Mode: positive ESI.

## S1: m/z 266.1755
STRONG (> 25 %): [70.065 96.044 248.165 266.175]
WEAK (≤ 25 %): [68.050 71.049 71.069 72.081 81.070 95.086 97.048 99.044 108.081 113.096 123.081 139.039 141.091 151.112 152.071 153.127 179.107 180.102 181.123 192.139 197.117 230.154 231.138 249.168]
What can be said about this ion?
Ion formula C15H24NO3+; adduct and structure open. Likely class: Organooxygen compounds. Eluted at 218 s.
Annotated peaks: 266.175 = C15H24NO3+ precursor; 248.165 = C15H22NO2+ (loss of H2O); 197.117 = C11H17O3+ (loss of C4H7N); 192.139 = C12H18NO+ (loss of C3H6O2); 180.102 = C10H14NO2+ (loss of C5H10O); 179.107 = C11H15O2+ (loss of C4H9NO); 152.071 = C8H10NO2+; 151.112 = C10H15O+; 141.091 = C8H13O2+; 123.081 = C8H11O+; 113.096 = C7H13O+; 96.044 = C5H6NO+; 95.086 = C7H11+; 81.070 = C6H9+; 71.049 = C4H7O+; 70.065 = C4H8N+; 68.050 = C4H6N+

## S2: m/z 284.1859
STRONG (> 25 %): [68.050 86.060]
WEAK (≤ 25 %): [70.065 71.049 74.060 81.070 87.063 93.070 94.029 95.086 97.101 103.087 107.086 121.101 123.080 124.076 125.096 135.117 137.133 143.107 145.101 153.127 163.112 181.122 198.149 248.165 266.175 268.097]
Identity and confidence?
Ion formula C15H26NO4+; adduct and structure open. Eluted at 222 s.
Annotated peaks: 266.175 = C15H24NO3+ (loss of H2O); 248.165 = C15H22NO2+ (loss of 2 H2O); 181.122 = C11H17O2+; 163.112 = C11H15O+; 153.127 = C10H17O+; 145.101 = C11H13+; 137.133 = C10H17+; 135.117 = C10H15+; 125.096 = C8H13O+; 123.080 = C8H11O+; 107.086 = C8H11+; 95.086 = C7H11+; 94.029 = C5H4NO+; 93.070 = C7H9+; 86.060 = C4H8NO+; 81.070 = C6H9+; 74.060 = C3H8NO+; 71.049 = C4H7O+; 70.065 = C4H8N+; 68.050 = C4H6N+

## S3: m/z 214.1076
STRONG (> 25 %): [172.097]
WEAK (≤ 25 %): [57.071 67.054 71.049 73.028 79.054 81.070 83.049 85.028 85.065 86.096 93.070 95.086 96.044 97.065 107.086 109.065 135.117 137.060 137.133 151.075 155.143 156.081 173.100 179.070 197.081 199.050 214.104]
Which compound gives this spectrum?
Ion formula C10H16NO4+; adduct and structure open. Eluted at 225 s.
Annotated peaks: 172.097 = C8H14NO3+ (loss of C2H2O); 95.086 = C7H11+; 86.096 = C5H12N+; 85.065 = C5H9O+; 81.070 = C6H9+; 73.028 = C3H5O2+; 67.054 = C5H7+; 57.071 = C4H9+

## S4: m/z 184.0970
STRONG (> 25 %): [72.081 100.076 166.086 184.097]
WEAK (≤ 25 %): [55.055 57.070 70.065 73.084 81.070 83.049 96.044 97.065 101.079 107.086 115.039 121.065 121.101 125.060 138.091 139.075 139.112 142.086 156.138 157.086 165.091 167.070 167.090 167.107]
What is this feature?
Ion C9H14NO3+, likely [M+H]+ of C9H13NO3; structure open. Eluted at 220 s.
Structure candidates for C9H13NO3 [M+H]+, most likely first: 3-Aipta, CC(=O)C1=C(O)C(C(C)C)NC1=O 24%; 5-ethyl-3-(1-hydroxyethylidene)piperidine-2,4-dione, CCC1CNC(=O)C(=C(C)O)C1=O 9%; something else 67%
Annotated peaks: 184.097 = C9H14NO3+ precursor; 167.070 = C9H11O3+ (loss of NH3); 166.086 = C9H12NO2+ (loss of H2O); 139.075 = C8H11O2+ (loss of CH3NO); 138.091 = C8H12NO+ (loss of CH2O2); 125.060 = C7H9O2+ (loss of C2H5NO); 115.039 = C5H7O3+ (loss of C4H7N); 100.076 = C5H10NO+ (loss of C4H4O2); 96.044 = C5H6NO+ (loss of C4H8O2); 83.049 = C5H7O+; 72.081 = C4H10N+; 70.065 = C4H8N+; 57.070 = C4H9+

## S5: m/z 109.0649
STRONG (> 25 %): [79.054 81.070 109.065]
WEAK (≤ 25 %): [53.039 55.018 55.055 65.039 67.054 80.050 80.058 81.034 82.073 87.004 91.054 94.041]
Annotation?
Ion formula C7H9O+; adduct and structure open. Possibly formed in the source. Eluted at 223 s.
Annotated peaks: 109.065 = C7H9O+ precursor; 91.054 = C7H7+ (loss of H2O); 81.070 = C6H9+ (loss of CO); 79.054 = C6H7+ (loss of CH2O); 67.054 = C5H7+ (loss of C2H2O); 53.039 = C4H5+ (loss of C3H4O)

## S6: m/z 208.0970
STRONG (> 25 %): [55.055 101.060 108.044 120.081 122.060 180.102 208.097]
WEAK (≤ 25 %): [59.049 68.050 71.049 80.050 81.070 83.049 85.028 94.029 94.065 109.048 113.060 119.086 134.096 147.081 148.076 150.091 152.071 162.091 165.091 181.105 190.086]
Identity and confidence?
Ion formula C11H14NO3+; adduct and structure open. Eluted at 222 s.
Structure candidates, most likely first: 5-[2-formyl-5-(hydroxymethyl)pyrrol-1-yl]pentanoic acid, O=Cc1ccc(CO)n1CCCCC(=O)O as [M+H-H2O]+ (in silico) 6%; CC(C)C1C(=O)OCc2ccc(C=O)n21 as [M+H]+ 6%; CC(CC(=O)O)Cn1c(C=O)ccc1CO as [M+H-H2O]+ (in silico) 3%; something else 85%
Annotated peaks: 208.097 = C11H14NO3+ precursor; 180.102 = C10H14NO2+ (loss of CO); 162.091 = C10H12NO+ (loss of CH2O2); 150.091 = C9H12NO+ (loss of C2H2O2); 148.076 = C9H10NO+ (loss of C2H4O2); 147.081 = C10H11O+ (loss of CH3NO2); 134.096 = C9H12N+ (loss of C2H2O3); 122.060 = C7H8NO+ (loss of C4H6O2); 120.081 = C8H10N+ (loss of C3H4O3); 108.044 = C6H6NO+; 101.060 = C5H9O2+; 94.065 = C6H8N+; 85.028 = C4H5O2+; 83.049 = C5H7O+; 81.070 = C6H9+; 80.050 = C5H6N+; 68.050 = C4H6N+; 59.049 = C3H7O+; 55.055 = C4H7+

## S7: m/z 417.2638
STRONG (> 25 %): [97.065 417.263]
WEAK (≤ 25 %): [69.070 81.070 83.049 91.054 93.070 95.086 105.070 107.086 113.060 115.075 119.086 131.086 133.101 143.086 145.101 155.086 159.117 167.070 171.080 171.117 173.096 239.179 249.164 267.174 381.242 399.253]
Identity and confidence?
Ion formula C25H37O5+; adduct and structure open. Eluted at 220 s.
Annotated peaks: 417.263 = C25H37O5+ precursor; 399.253 = C25H35O4+ (loss of H2O); 381.242 = C25H33O3+ (loss of 2 H2O); 267.174 = C19H23O+; 239.179 = C18H23+; 173.096 = C12H13O+; 171.117 = C13H15+; 171.080 = C12H11O+; 167.070 = C9H11O3+; 159.117 = C12H15+; 155.086 = C12H11+; 145.101 = C11H13+; 143.086 = C11H11+; 133.101 = C10H13+; 131.086 = C10H11+; 119.086 = C9H11+; 115.075 = C6H11O2+; 113.060 = C6H9O2+; 107.086 = C8H11+; 105.070 = C8H9+; 97.065 = C6H9O+; 95.086 = C7H11+; 93.070 = C7H9+; 91.054 = C7H7+; 83.049 = C5H7O+; 81.070 = C6H9+; 69.070 = C5H9+

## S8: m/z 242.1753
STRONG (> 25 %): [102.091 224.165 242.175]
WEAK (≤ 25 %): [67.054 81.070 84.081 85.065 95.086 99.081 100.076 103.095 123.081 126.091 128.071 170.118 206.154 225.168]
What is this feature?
Ion C13H24NO3+, likely [M+H]+ of C13H23NO3; structure open. Eluted at 218 s.
Annotated peaks: 242.175 = C13H24NO3+ precursor; 224.165 = C13H22NO2+ (loss of H2O); 128.071 = C6H10NO2+; 102.091 = C5H12NO+; 95.086 = C7H11+; 85.065 = C5H9O+; 84.081 = C5H10N+; 81.070 = C6H9+

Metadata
Organism listed for the study: Alternaria
Acquired on: Q Exactive
Preparation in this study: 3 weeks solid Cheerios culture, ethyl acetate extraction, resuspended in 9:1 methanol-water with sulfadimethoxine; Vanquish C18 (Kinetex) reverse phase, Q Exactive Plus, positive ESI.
Material: fungal culture extract
Extract: ethyl acetate
Method: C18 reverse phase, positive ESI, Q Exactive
Time: 3 weeks
Dataset: Chemical and Genetic Fungal Diversity
Tags: LCMS, ALTERNARIA
